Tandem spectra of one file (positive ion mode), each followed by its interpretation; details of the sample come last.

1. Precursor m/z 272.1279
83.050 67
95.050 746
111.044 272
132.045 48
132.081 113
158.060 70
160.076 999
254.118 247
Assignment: Ion C16H18NO3+, likely [M+H]+ of C16H17NO3; structure open. RT 5.0 min.
Annotated peaks: 254.118: C16H16NO2+ | 160.076: C10H10NO+ | 158.060: C10H8NO+ | 132.081: C9H10N+ | 132.045: C8H6NO+ | 111.044: C6H7O2+ | 95.050: C6H7O+ | 83.050: C5H7O+

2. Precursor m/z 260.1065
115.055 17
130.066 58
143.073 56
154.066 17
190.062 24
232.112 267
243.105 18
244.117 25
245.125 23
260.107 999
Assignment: Ion C18H14NO+, likely [M+H]+ of C18H13NO; structure open. RT 5.0 min.
Annotated peaks: 260.107: C18H14NO+ precursor | 232.112: C17H14N+ | 154.066: C11H8N+ | 143.073: C10H9N+• | 130.066: C9H8N+ | 115.055: C9H7+

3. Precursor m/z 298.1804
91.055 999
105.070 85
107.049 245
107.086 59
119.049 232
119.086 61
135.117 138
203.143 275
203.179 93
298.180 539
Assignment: The ion is C19H24NO2+. RT 5.0 min.
Annotated peaks: 298.180: C19H24NO2+ precursor | 203.143: C14H19O+ | 135.117: C10H15+ | 119.086: C9H11+ | 119.049: C8H7O+ | 107.086: C8H11+ | 107.049: C7H7O+ | 105.070: C8H9+ | 91.055: C7H7+

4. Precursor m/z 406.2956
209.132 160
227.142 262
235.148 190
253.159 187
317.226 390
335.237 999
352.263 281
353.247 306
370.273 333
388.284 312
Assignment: The ion is C24H40NO4+. RT 5.1 min.
Annotated peaks: 388.284: C24H38NO3+ | 370.273: C24H36NO2+ | 353.247: C24H33O2+ | 352.263: C24H34NO+ | 335.237: C24H31O+ | 317.226: C24H29+ | 209.132: C16H17+

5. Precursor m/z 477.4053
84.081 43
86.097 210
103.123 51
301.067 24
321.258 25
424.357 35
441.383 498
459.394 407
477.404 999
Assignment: Ion C29H53N2O3+, likely [M+H]+ of C29H52N2O3; structure open. RT 5.1 min.
Annotated peaks: 477.404: C29H53N2O3+ precursor | 459.394: C29H51N2O2+ | 441.383: C29H49N2O+ | 424.357: C29H46NO+ | 103.123: C5H15N2+ | 86.097: C5H12N+ | 84.081: C5H10N+
Possible structures for C29H52N2O3 [M+H]+ (probability): CC(CCC(=O)NCCCCCN)C1CCC2C3CC(O)C4CC(O)CCC4(C)C3CCC12C (in silico) 0.10 | CC(CCC(=O)NCCCN(C)C)C1CCC2C3CCC4CC(O)CCC4(C)C3CC(O)C12C 0.05 | not listed 0.85

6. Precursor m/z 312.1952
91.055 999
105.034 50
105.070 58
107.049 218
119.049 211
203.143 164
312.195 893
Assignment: Best ion formula, uncertain: C20H26NO2+. RT 5.1 min.
Annotated peaks: 312.195: C20H26NO2+ precursor | 203.143: C14H19O+ | 119.049: C8H7O+ | 107.049: C7H7O+ | 105.070: C8H9+ | 105.034: C7H5O+ | 91.055: C7H7+

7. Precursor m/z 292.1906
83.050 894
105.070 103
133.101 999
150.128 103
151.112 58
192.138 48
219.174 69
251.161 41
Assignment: The ion is C17H26NO3+. RT 5.1 min.
Annotated peaks: 219.174: C15H23O+ | 192.138: C12H18NO+ | 151.112: C10H15O+ | 150.128: C10H16N+ | 133.101: C10H13+ | 105.070: C8H9+ | 83.050: C5H7O+

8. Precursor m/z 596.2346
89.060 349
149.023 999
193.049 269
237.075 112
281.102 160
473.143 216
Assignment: Ion C28H38NO13+, likely [M+NH4]+ of C28H34O13; structure open. RT 5.2 min.
Annotated peaks: 281.102: C14H17O6+ | 237.075: C12H13O5+ | 193.049: C10H9O4+ | 149.023: C8H5O3+ | 89.060: C4H9O2+
Possible structures for C28H34O13 [M+NH4]+ (probability): O=C(OCCOCCO)c1ccccc1C(=O)OCCOCCOC(=O)c1ccccc1C(=O)OCCOCCO 0.14 | not listed 0.86

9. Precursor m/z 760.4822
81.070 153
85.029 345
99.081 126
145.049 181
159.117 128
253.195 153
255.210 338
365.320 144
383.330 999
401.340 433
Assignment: Ion C39H70NO13+, likely [M+NH4]+ of C39H66O13; structure open. Likely class: Steroids and steroid derivatives. RT 5.3 min.
Annotated peaks: 401.340: C27H45O2+ | 383.330: C27H43O+ | 365.320: C27H41+ | 255.210: C19H27+ | 253.195: C19H25+ | 159.117: C12H15+ | 145.049: C6H9O4+ | 99.081: C6H11O+ | 85.029: C4H5O2+ | 81.070: C6H9+

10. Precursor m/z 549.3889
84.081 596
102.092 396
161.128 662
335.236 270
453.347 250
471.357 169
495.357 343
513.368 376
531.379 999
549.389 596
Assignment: Ion C31H53N2O6+, likely [M+H]+ of C31H52N2O6; structure open. RT 5.3 min.
Annotated peaks: 549.389: C31H53N2O6+ precursor | 531.379: C31H51N2O5+ | 513.368: C31H49N2O4+ | 495.357: C31H47N2O3+ | 471.357: C29H47N2O3+ | 453.347: C29H45N2O2+ | 161.128: C7H17N2O2+ | 102.092: C5H12NO+ | 84.081: C5H10N+
Possible structures for C31H52N2O6 [M+H]+ (probability): CC(=O)N(O)CCCCCNC(=O)CCC(C)C1CCC2C3C(=O)CC4CC(O)CCC4(C)C3CC(O)C12C (in silico) 0.21 | not listed 0.79

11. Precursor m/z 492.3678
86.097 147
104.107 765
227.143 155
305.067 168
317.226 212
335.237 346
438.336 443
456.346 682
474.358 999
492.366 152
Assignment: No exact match. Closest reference: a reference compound, CC(CCC(=O)OCC(C)(C)N)C1CCC2C3C(=O)CC4CC(O)CCC4(C)C3CC(O)C12C ([M+H]+ 478.3527), shifted by +14.0157 (+CH2). Formula C29H49NO5, [M+H]+. Probably one more CH2 (methylated form or homolog); the site is not known. The scaffold is a hypothesis. RT 5.3 min.
Annotated peaks: 492.366: C29H50NO5+ precursor | 474.358: C29H48NO4+ | 456.346: C29H46NO3+ | 438.336: C29H44NO2+ | 227.143: C16H19O+ | 104.107: C5H14NO+ | 86.097: C5H12N+

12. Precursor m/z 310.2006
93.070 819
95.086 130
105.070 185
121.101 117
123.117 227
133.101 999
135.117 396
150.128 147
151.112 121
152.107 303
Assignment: The ion is C17H28NO4+. RT 5.3 min.
Annotated peaks: 152.107: C9H14NO+ | 151.112: C10H15O+ | 150.128: C10H16N+ | 135.117: C10H15+ | 133.101: C10H13+ | 123.117: C9H15+ | 121.101: C9H13+ | 105.070: C8H9+ | 95.086: C7H11+ | 93.070: C7H9+

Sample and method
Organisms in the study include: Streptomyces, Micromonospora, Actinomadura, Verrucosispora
Acquired on: Q Exactive
Study design: Marine actinomycete strains isolated from sediments were cultured under identical conditions and their ethyl acetate crude extracts profiled by untargeted LC-MS/MS. The study compares metabolite profiles across strains and genera to assess the influence of taxonomy.
Extract: ethyl acetate
Medium: medium A1
Strain: PTE-024
Time: 7 days
Method: Q Exactive, C18, positive mode
Material: bacterial culture crude extract
Data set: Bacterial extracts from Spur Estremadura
